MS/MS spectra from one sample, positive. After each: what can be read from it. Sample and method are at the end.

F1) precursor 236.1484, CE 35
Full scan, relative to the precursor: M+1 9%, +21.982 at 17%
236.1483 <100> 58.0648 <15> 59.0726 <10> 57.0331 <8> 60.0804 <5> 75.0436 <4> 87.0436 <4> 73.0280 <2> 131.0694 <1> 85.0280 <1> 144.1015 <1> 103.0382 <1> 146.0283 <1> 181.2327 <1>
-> The ion is C10H22NO5+. Estimated probability 0.99. RT = 572 s.
Assigned peaks: m/z 57.0331 C3H5O+ loss of C7H17NO4; m/z 58.0648 C3H8N+ loss of C7H14O5; m/z 60.0804 C3H10N+ loss of C7H12O5; m/z 73.0280 C3H5O2+ loss of C7H17NO3; m/z 75.0436 C3H7O2+ loss of C7H15NO3; m/z 85.0280 C4H5O2+ loss of C6H17NO3; m/z 87.0436 C4H7O2+ loss of C6H15NO3; m/z 103.0382 C4H7O3+ loss of C6H15NO2; m/z 131.0694 C6H11O3+ loss of C4H11NO2; m/z 144.1015 C7H14NO2+ loss of C3H8O3; m/z 236.1483 precursor

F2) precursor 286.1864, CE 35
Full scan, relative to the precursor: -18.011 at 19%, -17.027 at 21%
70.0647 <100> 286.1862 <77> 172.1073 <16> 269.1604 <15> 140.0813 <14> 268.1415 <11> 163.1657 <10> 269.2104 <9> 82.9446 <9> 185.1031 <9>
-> C12H24N5O3+; most likely C12H23N5O3 as [M+H]+. No structure assigned. Likely class: Carboxylic acids and derivatives. Estimated probability 0.97. RT = 572 s.
Assigned peaks: m/z 70.0647 C4H8N+; m/z 140.0813 C6H10N3O+ loss of C6H14N2O2; m/z 172.1073 C7H14N3O2+ loss of C5H10N2O; m/z 185.1031 C7H13N4O2+ loss of C5H11NO; m/z 286.1862 precursor

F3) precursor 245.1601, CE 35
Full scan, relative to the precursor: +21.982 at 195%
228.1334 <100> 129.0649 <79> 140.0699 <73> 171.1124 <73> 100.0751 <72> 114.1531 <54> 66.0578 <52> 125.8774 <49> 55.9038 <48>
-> Tentative composition C10H21N4O3+. Estimated probability 0.81. RT = 573 s.
Assigned peaks: m/z 100.0751 C5H10NO+ loss of C5H11N3O2; m/z 129.0649 C5H9N2O2+ loss of C5H12N2O; m/z 140.0699 C7H10NO2+ loss of C3H11N3O; m/z 171.1124 C8H15N2O2+ loss of C2H6N2O; m/z 228.1334 C10H18N3O3+ loss of NH3

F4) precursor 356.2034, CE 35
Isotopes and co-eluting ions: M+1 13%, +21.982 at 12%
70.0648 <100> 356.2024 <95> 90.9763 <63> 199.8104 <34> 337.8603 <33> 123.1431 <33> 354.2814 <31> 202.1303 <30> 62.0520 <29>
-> No confident match or formula. RT = 574 s

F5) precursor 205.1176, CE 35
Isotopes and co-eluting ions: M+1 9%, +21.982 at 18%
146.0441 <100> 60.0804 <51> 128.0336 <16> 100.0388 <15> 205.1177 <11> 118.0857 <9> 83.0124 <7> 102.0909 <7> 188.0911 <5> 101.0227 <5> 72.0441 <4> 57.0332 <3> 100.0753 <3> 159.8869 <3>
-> The ion is C8H17N2O4+. Estimated probability 0.98. RT = 575 s.
Assigned peaks: m/z 60.0804 C3H10N+ loss of C5H7NO4; m/z 83.0124 C4H3O2+ loss of C4H14N2O2; m/z 100.0388 C4H6NO2+ loss of C4H11NO2; m/z 101.0227 C4H5O3+ loss of C4H12N2O; m/z 102.0909 C5H12NO+ loss of C3H5NO3; m/z 118.0857 C5H12NO2+ loss of C3H5NO2; m/z 128.0336 C5H6NO3+ loss of C3H11NO; m/z 146.0441 C5H8NO4+ loss of C3H9N; m/z 188.0911 C8H14NO4+ loss of NH3; m/z 205.1177 precursor

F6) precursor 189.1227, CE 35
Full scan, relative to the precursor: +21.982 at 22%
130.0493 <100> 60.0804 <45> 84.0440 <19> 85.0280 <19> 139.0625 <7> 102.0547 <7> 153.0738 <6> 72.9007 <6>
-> The ion is C8H17N2O3+. Estimated probability 1.00. RT = 576 s.
Assigned peaks: m/z 60.0804 C3H10N+ loss of C5H7NO3; m/z 84.0440 C4H6NO+ loss of C4H11NO2; m/z 85.0280 C4H5O2+ loss of C4H12N2O; m/z 102.0547 C4H8NO2+ loss of C4H9NO; m/z 130.0493 C5H8NO3+ loss of C3H9N
Ranked candidates: DIBOA tetrahexose, C[N+](C)(C)C(CCC(N)=O)C(=O)[O-] as [M]+ 0.30; C[N+](C)(C)CC(CC(N)=O)C(=O)O as [M]+ (in silico) 0.04; not listed 0.66

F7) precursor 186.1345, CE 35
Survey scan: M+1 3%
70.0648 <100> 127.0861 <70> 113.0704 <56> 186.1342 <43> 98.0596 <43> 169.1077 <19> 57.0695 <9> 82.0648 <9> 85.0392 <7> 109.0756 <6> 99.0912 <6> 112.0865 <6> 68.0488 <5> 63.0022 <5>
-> C7H16N5O+; most likely C7H15N5O as [M+H]+. No structure assigned. Estimated probability 0.77. RT = 576 s.
Assigned peaks: m/z 57.0695 C4H9+ loss of C3H7N5O; m/z 68.0488 C4H6N+ loss of C3H10N4O; m/z 70.0648 C4H8N+ loss of C3H8N4O; m/z 82.0648 C5H8N+ loss of C2H8N4O; m/z 85.0392 C3H5N2O+ loss of C4H11N3; m/z 98.0596 C5H8NO+ loss of C2H8N4; m/z 99.0912 C5H11N2+ loss of C2H5N3O; m/z 109.0756 C6H9N2+ loss of CH7N3O; m/z 112.0865 C5H10N3+ loss of C2H6N2O; m/z 113.0704 C5H9N2O+ loss of C2H7N3; m/z 127.0861 C6H11N2O+ loss of CH5N3; m/z 169.1077 C7H13N4O+ loss of NH3; m/z 186.1342 precursor
Ranked candidates for C7H15N5O [M+H]+: NC(N)=NCCCC1NCNC1=O (in silico) 0.07; C=NC(=O)C(N)CCCN=C(N)N (in silico) 0.06; not listed 0.87

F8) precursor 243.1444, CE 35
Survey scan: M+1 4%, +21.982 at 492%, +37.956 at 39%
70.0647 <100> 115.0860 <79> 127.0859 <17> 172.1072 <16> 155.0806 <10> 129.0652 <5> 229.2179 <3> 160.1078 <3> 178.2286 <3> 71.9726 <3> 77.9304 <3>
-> C10H19N4O3+; most likely C10H18N4O3 as [M+H]+. No structure assigned. Estimated probability 1.00. RT = 577 s.
Assigned peaks: m/z 70.0647 C4H8N+ loss of C6H11N3O3; m/z 115.0860 C5H11N2O+ loss of C5H8N2O2; m/z 127.0859 C6H11N2O+ loss of C4H8N2O2; m/z 129.0652 C5H9N2O2+ loss of C5H10N2O; m/z 155.0806 C7H11N2O2+ loss of C3H8N2O; m/z 172.1072 C7H14N3O2+ loss of C3H5NO
Ranked candidates for C10H18N4O3 [M+H]+: CC(N)C(=O)NCC(=O)N1CCCC1C(N)=O (in silico) 0.21; not listed 0.79

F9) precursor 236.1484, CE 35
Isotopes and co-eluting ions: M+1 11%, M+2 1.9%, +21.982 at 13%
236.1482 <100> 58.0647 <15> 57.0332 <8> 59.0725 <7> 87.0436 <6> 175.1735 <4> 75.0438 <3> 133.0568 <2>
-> Tentative composition C10H22NO5+. Estimated probability 0.83. RT = 578 s.
Assigned peaks: m/z 57.0332 C3H5O+ loss of C7H17NO4; m/z 58.0647 C3H8N+ loss of C7H14O5; m/z 75.0438 C3H7O2+ loss of C7H15NO3; m/z 87.0436 C4H7O2+ loss of C6H15NO3; m/z 236.1482 precursor

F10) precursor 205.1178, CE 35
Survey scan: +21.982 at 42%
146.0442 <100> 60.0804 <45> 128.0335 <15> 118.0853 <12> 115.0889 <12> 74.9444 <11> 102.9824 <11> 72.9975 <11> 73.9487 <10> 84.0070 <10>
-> The ion is C8H17N2O4+. Likely class: Carboxylic acids and derivatives. Estimated probability 1.00. RT = 578 s.
Assigned peaks: m/z 60.0804 C3H10N+ loss of C5H7NO4; m/z 84.0070 C3H2NO2+ loss of C5H15NO2; m/z 118.0853 C5H12NO2+ loss of C3H5NO2; m/z 128.0335 C5H6NO3+ loss of C3H11NO; m/z 146.0442 C5H8NO4+ loss of C3H9N

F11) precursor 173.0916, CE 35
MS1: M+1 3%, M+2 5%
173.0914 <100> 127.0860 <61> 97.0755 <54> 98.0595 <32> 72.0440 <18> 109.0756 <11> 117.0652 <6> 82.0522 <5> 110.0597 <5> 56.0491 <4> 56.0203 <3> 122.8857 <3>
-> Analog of 5-hydroxyectoine (CC1=NC(C(=O)O)C(O)CN1); mass difference +14.0157, +CH2. (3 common, 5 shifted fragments) Formula C7H12N2O3, [M+H]+. Reads as one more CH2 (methylated form or homolog). The formula is firmer than the structure. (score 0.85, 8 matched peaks). RT = 578 s.
Assigned peaks: m/z 56.0491 C3H6N+ loss of C4H7NO3; m/z 72.0440 C3H6NO+ loss of C4H7NO2; m/z 97.0755 C5H9N2+ loss of C2H4O3; m/z 98.0595 C5H8NO+ loss of C2H5NO2; m/z 109.0756 C6H9N2+ loss of CH2O2 + H2O; m/z 110.0597 C6H8NO+ loss of CH5NO2; m/z 117.0652 C4H9N2O2+ loss of C3H4O; m/z 127.0860 C6H11N2O+ loss of CH2O2; m/z 173.0914 precursor

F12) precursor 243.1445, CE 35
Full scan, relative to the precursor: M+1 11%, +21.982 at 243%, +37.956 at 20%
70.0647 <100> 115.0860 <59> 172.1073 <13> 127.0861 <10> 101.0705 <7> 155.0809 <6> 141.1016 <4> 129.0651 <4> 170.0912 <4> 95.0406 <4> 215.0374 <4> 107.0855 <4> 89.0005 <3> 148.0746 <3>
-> C10H19N4O3+; most likely C10H18N4O3 as [M+H]+. No structure assigned. Estimated probability 0.99. RT = 580 s.
Assigned peaks: m/z 70.0647 C4H8N+ loss of C6H11N3O3; m/z 101.0705 C4H9N2O+ loss of C6H10N2O2; m/z 115.0860 C5H11N2O+ loss of C5H8N2O2; m/z 127.0861 C6H11N2O+ loss of C4H8N2O2; m/z 129.0651 C5H9N2O2+ loss of C5H10N2O; m/z 141.1016 C7H13N2O+ loss of C3H6N2O2; m/z 155.0809 C7H11N2O2+ loss of C3H8N2O; m/z 170.0912 C7H12N3O2+ loss of C3H7NO; m/z 172.1073 C7H14N3O2+ loss of C3H5NO
Ranked candidates for C10H18N4O3 [M+H]+: CC(N)C(=O)NCC(=O)N1CCCC1C(N)=O (in silico) 0.21; not listed 0.79

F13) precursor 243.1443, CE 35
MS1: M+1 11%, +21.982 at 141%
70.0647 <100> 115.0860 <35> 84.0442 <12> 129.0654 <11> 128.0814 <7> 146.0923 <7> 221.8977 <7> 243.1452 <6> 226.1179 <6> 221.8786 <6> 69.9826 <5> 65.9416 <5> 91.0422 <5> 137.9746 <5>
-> The ion is C10H19N4O3+. Estimated probability 1.00. RT = 584 s.
Assigned peaks: m/z 70.0647 C4H8N+ loss of C6H11N3O3; m/z 84.0442 C4H6NO+ loss of C6H13N3O2; m/z 115.0860 C5H11N2O+ loss of C5H8N2O2; m/z 128.0814 C5H10N3O+ loss of C5H9NO2; m/z 129.0654 C5H9N2O2+ loss of C5H10N2O; m/z 146.0923 C5H12N3O2+ loss of C5H7NO; m/z 226.1179 C10H16N3O3+ loss of NH3; m/z 243.1452 precursor

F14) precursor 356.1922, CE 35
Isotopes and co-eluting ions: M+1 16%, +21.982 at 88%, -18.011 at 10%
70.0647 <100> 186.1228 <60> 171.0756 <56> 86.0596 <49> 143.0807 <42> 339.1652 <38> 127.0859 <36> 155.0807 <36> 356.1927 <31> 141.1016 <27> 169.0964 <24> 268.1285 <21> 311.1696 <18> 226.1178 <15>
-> C15H26N5O5+; most likely C15H25N5O5 as [M+H]+. No structure assigned. Likely class: Carboxylic acids and derivatives. Estimated probability 1.00. RT = 584 s.
Assigned peaks: m/z 70.0647 C4H8N+; m/z 86.0596 C4H8NO+; m/z 127.0859 C6H11N2O+; m/z 141.1016 C7H13N2O+; m/z 143.0807 C6H11N2O2+; m/z 155.0807 C7H11N2O2+; m/z 169.0964 C8H13N2O2+ loss of C7H13N3O3; m/z 171.0756 C7H11N2O3+ loss of C8H15N3O2; m/z 186.1228 C8H16N3O2+ loss of C7H10N2O3; m/z 226.1178 C10H16N3O3+ loss of C5H10N2O2; m/z 268.1285 C12H18N3O4+ loss of C3H8N2O; m/z 311.1696 C14H23N4O4+ loss of CH3NO; m/z 339.1652 C15H23N4O5+ loss of NH3; m/z 356.1927 precursor

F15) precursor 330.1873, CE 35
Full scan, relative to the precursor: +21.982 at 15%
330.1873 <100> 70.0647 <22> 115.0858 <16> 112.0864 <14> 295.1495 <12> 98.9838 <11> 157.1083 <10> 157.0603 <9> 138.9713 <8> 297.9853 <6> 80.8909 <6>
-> C12H24N7O4+; most likely C12H23N7O4 as [M+H]+. No structure assigned. Estimated probability 0.94. RT = 585 s.
Assigned peaks: m/z 70.0647 C4H8N+; m/z 112.0864 C5H10N3+; m/z 115.0858 C5H11N2O+; m/z 157.0603 C6H9N2O3+ loss of C6H15N5O; m/z 157.1083 C6H13N4O+ loss of C6H11N3O3; m/z 295.1495 C12H19N6O3+ loss of H2O + NH3; m/z 330.1873 precursor

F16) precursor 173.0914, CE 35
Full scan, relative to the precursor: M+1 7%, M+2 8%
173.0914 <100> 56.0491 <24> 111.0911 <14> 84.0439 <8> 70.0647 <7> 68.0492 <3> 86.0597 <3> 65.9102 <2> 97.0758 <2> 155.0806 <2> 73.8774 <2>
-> The ion is C7H13N2O3+. Possibly formed in the source. Estimated probability 1.00. RT = 585 s.
Assigned peaks: m/z 56.0491 C3H6N+ loss of C4H7NO3; m/z 68.0492 C4H6N+ loss of C3H7NO3; m/z 70.0647 C4H8N+ loss of C3H5NO3; m/z 84.0439 C4H6NO+ loss of C3H7NO2; m/z 86.0597 C4H8NO+ loss of C3H5NO2; m/z 97.0758 C5H9N2+ loss of C2H4O3; m/z 111.0911 C6H11N2+ loss of CH2O3; m/z 155.0806 C7H11N2O2+ loss of H2O; m/z 173.0914 precursor

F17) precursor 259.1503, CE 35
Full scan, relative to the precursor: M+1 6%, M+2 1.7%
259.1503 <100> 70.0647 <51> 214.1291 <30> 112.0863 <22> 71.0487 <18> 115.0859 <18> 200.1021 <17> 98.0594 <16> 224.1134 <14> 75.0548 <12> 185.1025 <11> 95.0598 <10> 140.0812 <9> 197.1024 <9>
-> C9H19N6O3+; most likely C9H18N6O3 as [M+H]+. No structure assigned. Estimated probability 0.97. RT = 585 s.
Assigned peaks: m/z 70.0647 C4H8N+ loss of C5H11N5O3; m/z 71.0487 C4H7O+ loss of C5H12N6O2; m/z 75.0548 C2H7N2O+ loss of C7H12N4O2; m/z 95.0598 C5H7N2+ loss of C4H12N4O3; m/z 98.0594 C5H8NO+ loss of C4H11N5O2; m/z 112.0863 C5H10N3+ loss of C4H9N3O3; m/z 115.0859 C5H11N2O+ loss of C4H8N4O2; m/z 140.0812 C6H10N3O+ loss of C3H9N3O2; m/z 185.1025 C7H13N4O2+ loss of C2H6N2O; m/z 197.1024 C8H13N4O2+ loss of CH6N2O; m/z 200.1021 C8H14N3O3+ loss of CH5N3; m/z 214.1291 C8H16N5O2+ loss of CH3NO; m/z 224.1134 C9H14N5O2+ loss of H2O + NH3; m/z 259.1503 precursor
Ranked candidates for C9H18N6O3 [M+H]+: NC(=O)C(CCCN=C(N)N)NC(=O)CNC=O 0.16; NC(=O)CNC(=O)C(CCCN=C(N)N)NC=O (in silico) 0.14; NCC(=O)NC(CCCN=C(N)N)C(=O)NC=O (in silico) 0.03; not listed 0.67

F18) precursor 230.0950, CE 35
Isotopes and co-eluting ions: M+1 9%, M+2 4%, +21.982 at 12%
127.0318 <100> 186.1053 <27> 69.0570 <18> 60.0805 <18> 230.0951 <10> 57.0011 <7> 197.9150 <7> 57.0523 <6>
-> The ion is C9H16N3O2S+. Estimated probability 1.00. RT = 586 s.
Assigned peaks: m/z 60.0805 C3H10N+ loss of C6H6N2O2S; m/z 127.0318 C5H7N2S+ loss of C4H9NO2; m/z 186.1053 C8H16N3S+ loss of CO2; m/z 230.0951 precursor

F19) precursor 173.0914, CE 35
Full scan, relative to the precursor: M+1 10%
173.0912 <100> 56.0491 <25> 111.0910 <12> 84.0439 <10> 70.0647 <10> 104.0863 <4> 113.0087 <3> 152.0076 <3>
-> The ion is C7H13N2O3+. Possibly formed in the source. Estimated probability 1.00. RT = 588 s.
Assigned peaks: m/z 56.0491 C3H6N+ loss of C4H7NO3; m/z 70.0647 C4H8N+ loss of C3H5NO3; m/z 84.0439 C4H6NO+ loss of C3H7NO2; m/z 111.0910 C6H11N2+ loss of CH2O3; m/z 173.0912 precursor

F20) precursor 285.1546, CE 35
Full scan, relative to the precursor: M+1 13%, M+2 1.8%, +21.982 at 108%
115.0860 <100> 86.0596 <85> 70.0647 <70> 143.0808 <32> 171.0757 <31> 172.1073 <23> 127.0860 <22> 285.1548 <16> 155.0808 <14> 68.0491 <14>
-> The ion is C12H21N4O4+. Estimated probability 1.00. RT = 588 s.
Assigned peaks: m/z 68.0491 C4H6N+; m/z 70.0647 C4H8N+; m/z 86.0596 C4H8NO+ loss of C8H13N3O3; m/z 115.0860 C5H11N2O+ loss of C7H10N2O3; m/z 127.0860 C6H11N2O+ loss of C6H10N2O3; m/z 143.0808 C6H11N2O2+ loss of C6H10N2O2; m/z 155.0808 C7H11N2O2+ loss of C5H10N2O2; m/z 171.0757 C7H11N2O3+ loss of C5H10N2O; m/z 172.1073 C7H14N3O2+ loss of C5H7NO2; m/z 285.1548 precursor

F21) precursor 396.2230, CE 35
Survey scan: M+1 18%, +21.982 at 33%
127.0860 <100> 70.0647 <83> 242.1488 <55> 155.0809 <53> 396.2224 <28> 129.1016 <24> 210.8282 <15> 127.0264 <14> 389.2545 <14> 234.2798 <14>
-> C18H30N5O5+; most likely C18H29N5O5 as [M+H]+. No structure assigned. Likely class: Carboxylic acids and derivatives. Estimated probability 0.93. RT = 589 s.
Assigned peaks: m/z 70.0647 C4H8N+; m/z 127.0264 C5H5NO3+•; m/z 127.0860 C6H11N2O+; m/z 129.1016 C6H13N2O+; m/z 155.0809 C7H11N2O2+; m/z 242.1488 C11H20N3O3+ loss of C7H10N2O2; m/z 396.2224 precursor
Ranked candidates for C18H29N5O5 [M+H]+: NCC(=O)N1CCCC1C(=O)N1CC(O)CC1C(=O)NCC(=O)N1CCCC1 (in silico) 0.15; not listed 0.85

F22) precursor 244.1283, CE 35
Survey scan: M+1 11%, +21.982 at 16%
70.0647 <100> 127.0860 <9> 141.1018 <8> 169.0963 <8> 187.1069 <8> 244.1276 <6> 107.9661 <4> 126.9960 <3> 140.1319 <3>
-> C10H18N3O4+; most likely C10H17N3O4 as [M+H]+. No structure assigned. Estimated probability 0.99. RT = 590 s.
Assigned peaks: m/z 70.0647 C4H8N+ loss of C6H10N2O4; m/z 127.0860 C6H11N2O+ loss of C4H7NO3; m/z 141.1018 C7H13N2O+ loss of C3H5NO3; m/z 169.0963 C8H13N2O2+ loss of C2H5NO2; m/z 187.1069 C8H15N2O3+ loss of C2H3NO; m/z 244.1276 precursor
Ranked candidates for C10H17N3O4 [M+H]+: Gly-Pro-Ala, CC(NC(=O)C1CCCN1C(=O)CN)C(=O)O 0.21; Pro-Ala-Gly, CC(NC(=O)C1CCCN1)C(=O)NCC(=O)O 0.05; not listed 0.74

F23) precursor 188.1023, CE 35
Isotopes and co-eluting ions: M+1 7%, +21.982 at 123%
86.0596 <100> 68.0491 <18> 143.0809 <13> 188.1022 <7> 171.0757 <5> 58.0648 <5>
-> The ion is C7H14N3O3+. Estimated probability 1.00. RT = 591 s.
Assigned peaks: m/z 58.0648 C3H8N+ loss of C4H6N2O3; m/z 68.0491 C4H6N+ loss of C3H8N2O3; m/z 86.0596 C4H8NO+ loss of C3H6N2O2; m/z 143.0809 C6H11N2O2+ loss of CH3NO; m/z 171.0757 C7H11N2O3+ loss of NH3; m/z 188.1022 precursor

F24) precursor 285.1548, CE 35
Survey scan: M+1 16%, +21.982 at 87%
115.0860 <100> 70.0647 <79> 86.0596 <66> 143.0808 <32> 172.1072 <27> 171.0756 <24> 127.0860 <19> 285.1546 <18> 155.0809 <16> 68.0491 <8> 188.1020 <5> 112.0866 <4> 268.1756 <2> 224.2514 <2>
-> C12H21N4O4+; most likely C12H20N4O4 as [M+H]+. No structure assigned. Estimated probability 1.00. RT = 591 s.
Assigned peaks: m/z 68.0491 C4H6N+; m/z 70.0647 C4H8N+; m/z 86.0596 C4H8NO+ loss of C8H13N3O3; m/z 112.0866 C5H10N3+ loss of C7H11NO4; m/z 115.0860 C5H11N2O+ loss of C7H10N2O3; m/z 127.0860 C6H11N2O+ loss of C6H10N2O3; m/z 143.0808 C6H11N2O2+ loss of C6H10N2O2; m/z 155.0809 C7H11N2O2+ loss of C5H10N2O2; m/z 171.0756 C7H11N2O3+ loss of C5H10N2O; m/z 172.1072 C7H14N3O2+ loss of C5H7NO2; m/z 188.1020 C7H14N3O3+ loss of C5H7NO; m/z 285.1546 precursor
Ranked candidates for C12H20N4O4 [M+H]+: NC(=O)C1CCCN1C(=O)CNC(=O)C1CC(O)CN1 (in silico) 0.21; not listed 0.79

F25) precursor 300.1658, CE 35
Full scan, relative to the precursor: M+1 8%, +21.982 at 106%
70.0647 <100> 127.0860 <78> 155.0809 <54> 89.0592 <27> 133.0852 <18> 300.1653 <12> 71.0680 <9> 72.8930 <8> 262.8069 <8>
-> C12H22N5O4+; most likely C12H21N5O4 as [M+H]+. No structure assigned. Estimated probability 0.99. RT = 593 s.
Assigned peaks: m/z 70.0647 C4H8N+; m/z 89.0592 C4H9O2+; m/z 127.0860 C6H11N2O+ loss of C6H11N3O3; m/z 133.0852 C6H13O3+ loss of C6H9N5O; m/z 155.0809 C7H11N2O2+ loss of C5H11N3O2; m/z 300.1653 precursor
Ranked candidates for C12H21N5O4 [M+H]+: CC(NC(=O)C1CCCN1C(=O)CN)C(=O)NCC(N)=O (in silico) 0.21; not listed 0.79

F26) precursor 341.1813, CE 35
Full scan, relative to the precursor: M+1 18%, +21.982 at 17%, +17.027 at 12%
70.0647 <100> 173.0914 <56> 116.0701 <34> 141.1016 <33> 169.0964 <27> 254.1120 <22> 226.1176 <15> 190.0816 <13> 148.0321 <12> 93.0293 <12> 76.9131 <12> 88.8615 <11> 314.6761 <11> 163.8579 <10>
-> C15H25N4O5+; most likely C15H24N4O5 as [M+H]+. No structure assigned. Estimated probability 0.96. RT = 593 s.
Assigned peaks: m/z 70.0647 C4H8N+; m/z 116.0701 C5H10NO2+; m/z 141.1016 C7H13N2O+; m/z 169.0964 C8H13N2O2+ loss of C7H12N2O3; m/z 173.0914 C7H13N2O3+ loss of C8H12N2O2; m/z 190.0816 C6H12N3O4+ loss of C9H13NO; m/z 226.1176 C10H16N3O3+ loss of C5H9NO2; m/z 254.1120 C11H16N3O4+ loss of C4H9NO
Ranked candidates for C15H24N4O5 [M+H]+: CC(NC(=O)C1CCCN1)C(=O)NCC(=O)N1CCCC1C(=O)O (in silico) 0.23; not listed 0.77

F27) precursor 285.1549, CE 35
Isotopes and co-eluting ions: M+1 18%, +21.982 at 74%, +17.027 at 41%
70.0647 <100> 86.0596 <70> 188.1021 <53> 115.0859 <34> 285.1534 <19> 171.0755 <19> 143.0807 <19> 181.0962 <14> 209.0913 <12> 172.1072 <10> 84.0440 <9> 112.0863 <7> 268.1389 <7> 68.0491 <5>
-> C12H21N4O4+; most likely C12H20N4O4 as [M+H]+. No structure assigned. Estimated probability 0.96. RT = 594 s.
Assigned peaks: m/z 68.0491 C4H6N+; m/z 70.0647 C4H8N+; m/z 84.0440 C4H6NO+; m/z 86.0596 C4H8NO+ loss of C8H13N3O3; m/z 112.0863 C5H10N3+ loss of C7H11NO4; m/z 115.0859 C5H11N2O+ loss of C7H10N2O3; m/z 143.0807 C6H11N2O2+ loss of C6H10N2O2; m/z 171.0755 C7H11N2O3+ loss of C5H10N2O; m/z 172.1072 C7H14N3O2+ loss of C5H7NO2; m/z 181.0962 C9H13N2O2+ loss of C3H8N2O2; m/z 188.1021 C7H14N3O3+ loss of C5H7NO; m/z 209.0913 C10H13N2O3+ loss of C2H8N2O; m/z 285.1534 precursor
Ranked candidates for C12H20N4O4 [M+H]+: NC(=O)CNC(=O)C1CC(O)CN1C(=O)C1CCCN1 (in silico) 0.21; not listed 0.79

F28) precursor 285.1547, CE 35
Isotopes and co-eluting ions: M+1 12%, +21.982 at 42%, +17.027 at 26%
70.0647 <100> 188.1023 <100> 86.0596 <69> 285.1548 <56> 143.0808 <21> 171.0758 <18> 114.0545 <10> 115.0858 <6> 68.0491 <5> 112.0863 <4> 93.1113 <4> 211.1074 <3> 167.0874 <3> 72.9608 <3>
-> The ion is C12H21N4O4+. Estimated probability 1.00. RT = 597 s.
Assigned peaks: m/z 68.0491 C4H6N+; m/z 70.0647 C4H8N+; m/z 86.0596 C4H8NO+ loss of C8H13N3O3; m/z 112.0863 C5H10N3+ loss of C7H11NO4; m/z 114.0545 C5H8NO2+ loss of C7H13N3O2; m/z 115.0858 C5H11N2O+ loss of C7H10N2O3; m/z 143.0808 C6H11N2O2+ loss of C6H10N2O2; m/z 171.0758 C7H11N2O3+ loss of C5H10N2O; m/z 188.1023 C7H14N3O3+ loss of C5H7NO; m/z 285.1548 precursor

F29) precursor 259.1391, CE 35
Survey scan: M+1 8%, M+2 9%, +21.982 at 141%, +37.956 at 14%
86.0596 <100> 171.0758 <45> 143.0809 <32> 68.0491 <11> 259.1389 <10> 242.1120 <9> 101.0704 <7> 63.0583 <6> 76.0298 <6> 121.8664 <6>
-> The ion is C10H19N4O4+. Likely class: Carboxylic acids and derivatives. Estimated probability 1.00. RT = 597 s.
Assigned peaks: m/z 68.0491 C4H6N+ loss of C6H13N3O4; m/z 86.0596 C4H8NO+ loss of C6H11N3O3; m/z 101.0704 C4H9N2O+ loss of C6H10N2O3; m/z 143.0809 C6H11N2O2+ loss of C4H8N2O2; m/z 171.0758 C7H11N2O3+ loss of C3H8N2O; m/z 242.1120 C10H16N3O4+ loss of NH3; m/z 259.1389 precursor

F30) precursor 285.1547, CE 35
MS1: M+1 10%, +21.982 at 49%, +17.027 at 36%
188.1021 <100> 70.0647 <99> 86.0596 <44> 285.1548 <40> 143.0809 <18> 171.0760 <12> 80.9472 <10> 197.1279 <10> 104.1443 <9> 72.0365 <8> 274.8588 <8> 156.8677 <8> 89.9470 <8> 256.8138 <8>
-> C12H21N4O4+; most likely C12H20N4O4 as [M+H]+. No structure assigned. Estimated probability 0.98. RT = 600 s.
Assigned peaks: m/z 70.0647 C4H8N+; m/z 86.0596 C4H8NO+ loss of C8H13N3O3; m/z 143.0809 C6H11N2O2+ loss of C6H10N2O2; m/z 171.0760 C7H11N2O3+ loss of C5H10N2O; m/z 188.1021 C7H14N3O3+ loss of C5H7NO; m/z 197.1279 C10H17N2O2+ loss of C2H4N2O2; m/z 285.1548 precursor
Ranked candidates for C12H20N4O4 [M+H]+: NC(=O)CNC(=O)C1CC(O)CN1C(=O)C1CCCN1 (in silico) 0.21; not listed 0.79

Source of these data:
Sample origin: Homo sapiens
Mass spectrometer: Obitrap ID-X Tribrid
Study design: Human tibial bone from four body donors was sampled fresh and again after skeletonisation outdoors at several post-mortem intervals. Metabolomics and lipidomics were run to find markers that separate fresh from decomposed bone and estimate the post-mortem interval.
Sample: time: 834 days post-mortem; material: tibial bone; clinical group: deceased body donor; decomposition stage: Skeletonised; method: HILIC, positive ESI, metabolomics
Title: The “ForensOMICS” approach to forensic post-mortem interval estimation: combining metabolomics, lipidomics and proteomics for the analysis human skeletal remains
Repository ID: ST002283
